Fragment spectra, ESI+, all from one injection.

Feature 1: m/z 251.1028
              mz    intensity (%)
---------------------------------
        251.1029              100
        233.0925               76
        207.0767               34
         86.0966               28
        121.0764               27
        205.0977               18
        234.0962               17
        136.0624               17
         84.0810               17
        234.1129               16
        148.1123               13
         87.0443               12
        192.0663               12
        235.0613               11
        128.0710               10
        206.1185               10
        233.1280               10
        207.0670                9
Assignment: Ion C12H15N2O4+, likely [M+H]+ of C12H14N2O4; structure open. Estimated probability 0.82. RT = 1.7 min.
Fragment ions: 84.0810 C5H10N+; 87.0443 C4H7O2+; 121.0764 C7H9N2+; 128.0710 C6H10NO2+; 136.0624 C7H8N2O+•; 148.1123 C10H14N+; 192.0663 C10H10NO3+ loss of C2H5NO; 205.0977 C11H13N2O2+ loss of CH2O2; 207.0767 C10H11N2O3+ loss of C2H4O; 233.0925 C12H13N2O3+ loss of H2O; 251.1029 C12H15N2O4+ precursor

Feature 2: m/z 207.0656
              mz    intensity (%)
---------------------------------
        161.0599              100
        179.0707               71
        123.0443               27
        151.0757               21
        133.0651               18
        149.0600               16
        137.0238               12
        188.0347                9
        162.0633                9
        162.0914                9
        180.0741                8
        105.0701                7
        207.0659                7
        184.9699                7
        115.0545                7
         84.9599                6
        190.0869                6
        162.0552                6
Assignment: Ion formula C11H11O4+; adduct and structure open. Estimated probability 1.00. RT = 1.7 min.
Fragment ions: 105.0701 C8H9+; 115.0545 C9H7+ loss of C2H4O4; 123.0443 C7H7O2+ loss of C4H4O2; 133.0651 C9H9O+ loss of C2H2O3; 137.0238 C7H5O3+ loss of C4H6O; 149.0600 C9H9O2+ loss of C2H2O2; 151.0757 C9H11O2+ loss of C2O2; 161.0599 C10H9O2+ loss of CH2O2; 179.0707 C10H11O3+ loss of CO; 207.0659 C11H11O4+ precursor

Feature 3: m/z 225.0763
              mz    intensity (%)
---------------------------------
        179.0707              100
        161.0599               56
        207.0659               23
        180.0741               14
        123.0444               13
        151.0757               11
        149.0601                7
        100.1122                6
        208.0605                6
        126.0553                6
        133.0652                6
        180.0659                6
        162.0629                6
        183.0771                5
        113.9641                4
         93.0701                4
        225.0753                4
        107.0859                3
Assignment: Ion C11H13O5+, likely [M+H]+ of C11H12O5; structure open. Estimated probability 0.96. RT = 1.7 min.
Fragment ions: 123.0444 C7H7O2+; 133.0652 C9H9O+ loss of C2H4O4; 149.0601 C9H9O2+ loss of C2H4O3; 151.0757 C9H11O2+ loss of C2H2O3; 161.0599 C10H9O2+ loss of CH2O2 + H2O; 179.0707 C10H11O3+ loss of CH2O2; 207.0659 C11H11O4+ loss of H2O; 225.0753 C11H13O5+ precursor

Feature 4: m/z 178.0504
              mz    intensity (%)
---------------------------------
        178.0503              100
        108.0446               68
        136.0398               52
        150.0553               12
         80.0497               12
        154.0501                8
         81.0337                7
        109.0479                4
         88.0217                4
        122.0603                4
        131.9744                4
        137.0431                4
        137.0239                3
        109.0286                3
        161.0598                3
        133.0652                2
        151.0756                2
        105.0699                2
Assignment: C9H9NO4, seen as [M+H-H2O]+; assigned to N-Acetyl Mesalazine, CC(=O)Nc1ccc(O)c(C(=O)O)c1. Estimated probability 0.90. RT = 1.8 min.
Structure candidates for C9H9NO4 [M+H-H2O]+, most likely first: N-Acetyl Mesalazine, CC(=O)Nc1ccc(O)c(C(=O)O)c1 90%; none of these 10%
Fragment ions: 80.0497 C5H6N+ loss of C4H2O3; 81.0337 C5H5O+ loss of C4H3NO2; 108.0446 C6H6NO+ loss of C3H2O2; 109.0286 C6H5O2+ loss of C3H3NO; 122.0603 C7H8NO+ loss of C2O2; 136.0398 C7H6NO2+ loss of C2H2O; 137.0239 C7H5O3+ loss of C2H3N; 150.0553 C8H8NO2+ loss of CO; 178.0503 C9H8NO3+ precursor

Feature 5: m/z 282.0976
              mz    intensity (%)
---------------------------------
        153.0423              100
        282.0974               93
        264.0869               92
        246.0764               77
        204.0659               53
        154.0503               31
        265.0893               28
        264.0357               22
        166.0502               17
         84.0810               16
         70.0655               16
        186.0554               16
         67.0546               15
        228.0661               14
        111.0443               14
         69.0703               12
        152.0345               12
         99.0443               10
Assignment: Ion C13H16NO6+, likely [M+H]+ of C13H15NO6; structure open. Estimated probability 0.84. RT = 1.8 min.
Fragment ions: 67.0546 C5H7+; 69.0703 C5H9+; 70.0655 C4H8N+; 84.0810 C5H10N+; 99.0443 C5H7O2+; 111.0443 C6H7O2+; 152.0345 C7H6NO3+; 153.0423 C7H7NO3+•; 154.0503 C7H8NO3+; 166.0502 C8H8NO3+; 186.0554 C11H8NO2+ loss of C2H8O4; 204.0659 C11H10NO3+ loss of C2H6O3; 228.0661 C13H10NO3+ loss of 3 H2O; 246.0764 C13H12NO4+ loss of 2 H2O; 264.0869 C13H14NO5+ loss of H2O; 282.0974 C13H16NO6+ precursor

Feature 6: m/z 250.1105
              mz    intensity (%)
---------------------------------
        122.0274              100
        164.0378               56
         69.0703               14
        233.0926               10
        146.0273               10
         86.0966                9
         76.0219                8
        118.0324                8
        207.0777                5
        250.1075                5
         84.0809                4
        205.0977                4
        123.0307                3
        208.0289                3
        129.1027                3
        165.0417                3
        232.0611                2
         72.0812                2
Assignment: Ion C10H20NO4S+, likely [M+H]+ of C10H19NO4S; structure open. Class: Carboxylic acids and derivatives. Estimated probability 0.95. RT = 1.8 min.
Structure candidates for C10H19NO4S [M+H]+, most likely first: N-acetylfelinine*, CC(=O)NC(CSC(C)(C)CCO)C(=O)O 17%; CC(=O)NC(CSCCC(C)(C)O)C(=O)O 4%; none of these 79%
Fragment ions: 69.0703 C5H9+; 76.0219 C2H6NS+; 84.0809 C5H10N+; 86.0966 C5H12N+; 118.0324 C4H8NOS+; 122.0274 C3H8NO2S+; 146.0273 C5H8NO2S+; 164.0378 C5H10NO3S+ loss of C5H10O

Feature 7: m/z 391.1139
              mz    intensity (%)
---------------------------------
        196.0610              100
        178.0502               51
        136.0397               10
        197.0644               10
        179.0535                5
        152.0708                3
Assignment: Ion formula C18H19N2O8+; adduct and structure open. Estimated probability 1.00. RT = 1.9 min.
Fragment ions: 136.0397 C7H6NO2+; 178.0502 C9H8NO3+; 196.0610 C9H10NO4+

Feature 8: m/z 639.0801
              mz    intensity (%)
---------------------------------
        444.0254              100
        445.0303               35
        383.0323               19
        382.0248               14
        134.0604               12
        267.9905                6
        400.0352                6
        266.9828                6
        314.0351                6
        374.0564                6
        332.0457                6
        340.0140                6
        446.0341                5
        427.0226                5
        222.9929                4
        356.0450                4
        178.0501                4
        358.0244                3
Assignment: Unknown. RT = 1.9 min

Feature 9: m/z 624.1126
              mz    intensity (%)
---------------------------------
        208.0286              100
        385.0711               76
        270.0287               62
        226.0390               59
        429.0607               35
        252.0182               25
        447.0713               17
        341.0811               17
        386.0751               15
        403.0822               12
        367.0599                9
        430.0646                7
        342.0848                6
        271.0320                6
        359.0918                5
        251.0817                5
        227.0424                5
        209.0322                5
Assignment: Not annotated. RT = 1.9 min

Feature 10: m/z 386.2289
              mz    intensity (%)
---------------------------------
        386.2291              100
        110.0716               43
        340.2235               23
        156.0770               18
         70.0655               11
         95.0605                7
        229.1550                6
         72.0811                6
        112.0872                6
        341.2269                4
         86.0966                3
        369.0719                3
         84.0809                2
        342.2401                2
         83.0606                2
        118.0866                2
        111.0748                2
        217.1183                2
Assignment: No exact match. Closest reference: a known compound, CCCCCC(C)NC(Cc1cnc[nH]1)C(=O)O ([M+H]+ 254.1863), shifted by +132.0423 (+C5H8O4). Likely C18H31N3O6, observed as [M+H]+. The link is tentative. RT = 1.9 min.
Fragment ions: 83.0606 C4H7N2+; 95.0605 C5H7N2+; 110.0716 C5H8N3+; 112.0872 C5H10N3+; 156.0770 C6H10N3O2+; 340.2235 C17H30N3O4+ loss of CH2O2; 342.2401 C17H32N3O4+ loss of CO2; 386.2291 C18H32N3O6+ precursor

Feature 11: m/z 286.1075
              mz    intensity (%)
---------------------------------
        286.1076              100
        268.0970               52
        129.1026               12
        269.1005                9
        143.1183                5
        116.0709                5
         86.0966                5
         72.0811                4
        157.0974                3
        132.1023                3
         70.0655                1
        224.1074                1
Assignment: Ion C16H16NO4+, likely [M+H]+ of C16H15NO4; structure open. Estimated probability 0.91. RT = 2.0 min.
Structure candidates for C16H15NO4 [M+H]+, most likely first: Coumarin 343, O=C(O)c1cc2cc3c4c(c2oc1=O)CCCN4CCC3 38%; Colletopyrandione, Cc1oc(=O)c(C2=Nc3ccccc3C2(C)O)c(O)c1C 3%; none of these 59%
Fragment ions: 72.0811 C4H10N+; 116.0709 C5H10NO2+; 268.0970 C16H14NO3+ loss of H2O; 286.1076 C16H16NO4+ precursor

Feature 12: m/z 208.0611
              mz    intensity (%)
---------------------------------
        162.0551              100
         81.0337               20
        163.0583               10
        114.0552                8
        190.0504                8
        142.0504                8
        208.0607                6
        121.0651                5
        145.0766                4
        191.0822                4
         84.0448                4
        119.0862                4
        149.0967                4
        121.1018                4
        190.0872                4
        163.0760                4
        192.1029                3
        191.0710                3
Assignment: Ion formula probably C10H10NO4+. Estimated probability 0.78. RT = 2.1 min.
Fragment ions: 81.0337 C5H5O+; 84.0448 C4H6NO+; 121.0651 C8H9O+ loss of C2HNO3; 142.0504 C6H8NO3+ loss of C4H2O; 162.0551 C9H8NO2+ loss of CH2O2; 190.0504 C10H8NO3+ loss of H2O; 208.0607 C10H10NO4+ precursor

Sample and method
Organism: Homo sapiens
MS platform: Q Exactive
Preparation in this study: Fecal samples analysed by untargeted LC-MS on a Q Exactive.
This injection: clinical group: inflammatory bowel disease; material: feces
Dataset: IBD Stool Samples Metabolomics
